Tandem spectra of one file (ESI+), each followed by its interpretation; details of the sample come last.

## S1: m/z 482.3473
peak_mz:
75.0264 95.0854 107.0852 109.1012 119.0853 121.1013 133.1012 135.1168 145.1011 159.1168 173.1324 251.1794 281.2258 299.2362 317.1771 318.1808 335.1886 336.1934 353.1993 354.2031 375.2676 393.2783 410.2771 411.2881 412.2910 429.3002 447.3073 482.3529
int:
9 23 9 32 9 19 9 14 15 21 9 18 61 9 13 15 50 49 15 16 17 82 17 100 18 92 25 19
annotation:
- [C7H11+] [C8H11+] [C8H13+] [C9H11+] [C9H13+] [C10H13+] [C10H15+] [C11H13+] [C12H15+] [C13H17+] [C19H23+] - - - - - [C19H28O5+•] - [C19H30O6+•] - [C27H37O2+] - [C27H39O3+] - [C27H41O4+] - [C27H48NO6+ (precursor)]
Ion C27H48NO6+, likely [M+NH4]+ of C27H44O6; structure open. Class: Steroids and steroid derivatives. Estimated probability 0.99. Elutes at 291 s.
Chance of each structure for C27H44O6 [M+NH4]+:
- CC(CC=CC(CO)C(=O)O)C1CCC2C3C(O)CC4CC(O)CCC4(C)C3CC(O)C12C: 11%
- something else: 89%

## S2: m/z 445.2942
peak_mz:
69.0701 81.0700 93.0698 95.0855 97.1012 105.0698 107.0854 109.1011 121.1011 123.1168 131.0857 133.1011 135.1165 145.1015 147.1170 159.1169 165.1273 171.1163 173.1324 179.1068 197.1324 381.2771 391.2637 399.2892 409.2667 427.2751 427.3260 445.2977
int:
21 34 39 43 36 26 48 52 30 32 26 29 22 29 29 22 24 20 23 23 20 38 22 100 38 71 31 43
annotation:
[C5H9+] [C6H9+] [C7H9+] [C7H11+] [C7H13+] [C8H9+] [C8H11+] [C8H13+] [C9H13+] [C9H15+] [C10H11+] [C10H13+] [C10H15+] [C11H13+] [C11H15+] [C12H15+] [C11H17O+] [C13H15+] [C13H17+] [C11H15O2+] [C15H17+] - [C27H35O2+] [C26H39O3+] - - - [C27H41O5+ (precursor)]
Composition C27H41O5+; not identified further. Estimated probability 0.99. Elutes at 296 s.

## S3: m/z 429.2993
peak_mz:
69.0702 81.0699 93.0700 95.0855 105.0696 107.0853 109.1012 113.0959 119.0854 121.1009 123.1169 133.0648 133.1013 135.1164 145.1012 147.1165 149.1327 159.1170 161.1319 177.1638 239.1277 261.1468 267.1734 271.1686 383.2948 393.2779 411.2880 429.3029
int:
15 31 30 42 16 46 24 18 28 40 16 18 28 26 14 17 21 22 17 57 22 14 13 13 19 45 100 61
No annotation. Elutes at 299 s.

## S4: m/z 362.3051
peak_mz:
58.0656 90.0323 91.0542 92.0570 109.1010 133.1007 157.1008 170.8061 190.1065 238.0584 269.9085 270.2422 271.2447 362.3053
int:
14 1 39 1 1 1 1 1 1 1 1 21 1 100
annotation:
[C3H8N+] - [C7H7+] - - - - - - - - [C16H32NO2+] - [C23H40NO2+ (precursor)]
Composition C23H40NO2+; not identified further. Class: Benzene and substituted derivatives. Estimated probability 1.00. Elutes at 300 s.

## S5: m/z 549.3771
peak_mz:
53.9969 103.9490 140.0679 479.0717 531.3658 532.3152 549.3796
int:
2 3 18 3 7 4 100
Unassigned. Elutes at 301 s.

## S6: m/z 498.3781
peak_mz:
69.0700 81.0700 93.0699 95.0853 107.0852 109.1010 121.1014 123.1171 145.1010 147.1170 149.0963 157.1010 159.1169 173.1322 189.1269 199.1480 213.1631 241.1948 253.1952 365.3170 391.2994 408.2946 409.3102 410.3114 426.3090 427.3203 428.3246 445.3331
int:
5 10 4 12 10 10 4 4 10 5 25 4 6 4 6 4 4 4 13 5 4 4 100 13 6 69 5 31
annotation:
[C5H9+] [C6H9+] [C7H9+] [C7H11+] [C8H11+] [C8H13+] [C9H13+] [C9H15+] [C11H13+] [C11H15+] [C10H13O+] [C12H13+] [C12H15+] - [C13H17O+] [C15H19+] - - [C19H25+] - - - [C28H41O2+] - - [C28H43O3+] - -
Ion C28H52NO6+, likely [M+NH4]+ of C28H48O6; structure open. Class: Steroids and steroid derivatives. Estimated probability 0.97. Elutes at 305 s.
Chance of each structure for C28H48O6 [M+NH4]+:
- CC(C)C(CCC(C)C1CCC2C3C(O)CC4CC(O)C(O)CC4(C)C3CC(O)C12C)C(=O)O: 6%
- CC(CCC(C)(O)C(C)C(=O)O)C1CCC2C3C(O)CC4CC(O)CCC4(C)C3CC(O)C12C: 4%
- something else: 90%

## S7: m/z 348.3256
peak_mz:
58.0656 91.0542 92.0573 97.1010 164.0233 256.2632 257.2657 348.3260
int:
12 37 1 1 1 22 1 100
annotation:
[C3H8N+] [C7H7+] - - - [C16H34NO+] - [C23H42NO+ (precursor)]
Composition C23H42NO+; not identified further. Class: Benzene and substituted derivatives. Estimated probability 1.00. Elutes at 306 s.

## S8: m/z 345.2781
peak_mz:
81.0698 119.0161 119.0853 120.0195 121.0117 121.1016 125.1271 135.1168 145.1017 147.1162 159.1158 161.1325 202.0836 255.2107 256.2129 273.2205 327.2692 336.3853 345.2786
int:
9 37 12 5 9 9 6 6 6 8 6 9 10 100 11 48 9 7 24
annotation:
[C6H9+] - [C9H11+] - - [C9H13+] - [C10H15+] [C11H13+] [C11H15+] - [C12H17+] - [C19H27+] - [C19H29O+] [C23H35O+] - [C23H37O2+ (precursor)]
Composition C23H37O2+; not identified further. Class: Steroids and steroid derivatives. Estimated probability 1.00. Elutes at 306 s.
Chance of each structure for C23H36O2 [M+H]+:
- CC(=O)C(C)C1CCC2C3CC=C4CC(O)CCC4(C)C3CCC12C: 41%
- CC(C1CO1)C1CCC2C3CC=C4CC(O)CCC4(C)C3CCC12C: 7%
- CC(=O)C(C)C1CCC2C3CCC4C(CCC5(O)CC45)C3CCC12C: 5%
- CC1C2=CCC3C(CCC4(C)C(OC5CC5)CCC34)C2(C)CCC1O: 4%
- CC1(OC2CCC3C4CC=C5CC(O)CCC5(C)C4CCC23C)CC1: 4%
- something else: 39%

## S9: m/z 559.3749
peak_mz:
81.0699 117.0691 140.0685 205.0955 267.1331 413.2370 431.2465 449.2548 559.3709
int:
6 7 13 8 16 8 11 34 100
No annotation. Elutes at 307 s.

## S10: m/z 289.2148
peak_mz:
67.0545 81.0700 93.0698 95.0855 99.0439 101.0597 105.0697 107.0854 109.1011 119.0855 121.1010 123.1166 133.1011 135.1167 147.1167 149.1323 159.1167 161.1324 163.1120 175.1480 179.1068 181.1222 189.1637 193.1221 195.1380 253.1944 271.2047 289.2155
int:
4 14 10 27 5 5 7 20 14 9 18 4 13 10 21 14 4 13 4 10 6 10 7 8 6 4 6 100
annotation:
[C5H7+] [C6H9+] [C7H9+] [C7H11+] [C5H7O2+] [C5H9O2+] [C8H9+] [C8H11+] [C8H13+] [C9H11+] [C9H13+] [C9H15+] [C10H13+] [C10H15+] [C11H15+] [C11H17+] [C12H15+] [C12H17+] - [C13H19+] [C11H15O2+] [C11H17O2+] [C14H21+] [C12H17O2+] [C12H19O2+] [C19H25+] [C19H27O+] [C19H29O2+ (precursor)]
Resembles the [M+H-2H2O]+ spectrum of ChenoDeoxyCholic acid (CC(CCC(=O)O)C1CCC2C3C(O)CC4CC(O)CCC4(C)C3CCC12C, m/z 357.2788); the precursor differs by -C5H8. 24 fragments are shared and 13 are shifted. Ion formula C19H29O2+. The link is tentative. Elutes at 308 s.

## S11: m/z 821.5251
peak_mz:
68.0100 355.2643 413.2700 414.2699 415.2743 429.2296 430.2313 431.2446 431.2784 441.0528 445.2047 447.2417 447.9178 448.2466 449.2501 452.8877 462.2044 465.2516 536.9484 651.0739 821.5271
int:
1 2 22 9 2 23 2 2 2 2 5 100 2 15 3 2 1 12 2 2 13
Unknown. Elutes at 315 s.

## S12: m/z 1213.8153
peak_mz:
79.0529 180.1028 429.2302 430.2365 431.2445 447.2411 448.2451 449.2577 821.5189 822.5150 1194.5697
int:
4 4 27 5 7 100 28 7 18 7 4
No annotation. Elutes at 317 s.

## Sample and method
Organism: Rattus norvegicus
Mass spectrometer: maXis
Preparation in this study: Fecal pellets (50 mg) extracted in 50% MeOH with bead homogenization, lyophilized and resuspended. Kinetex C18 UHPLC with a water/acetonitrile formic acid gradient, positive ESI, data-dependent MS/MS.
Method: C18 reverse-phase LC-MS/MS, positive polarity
Material: feces
Data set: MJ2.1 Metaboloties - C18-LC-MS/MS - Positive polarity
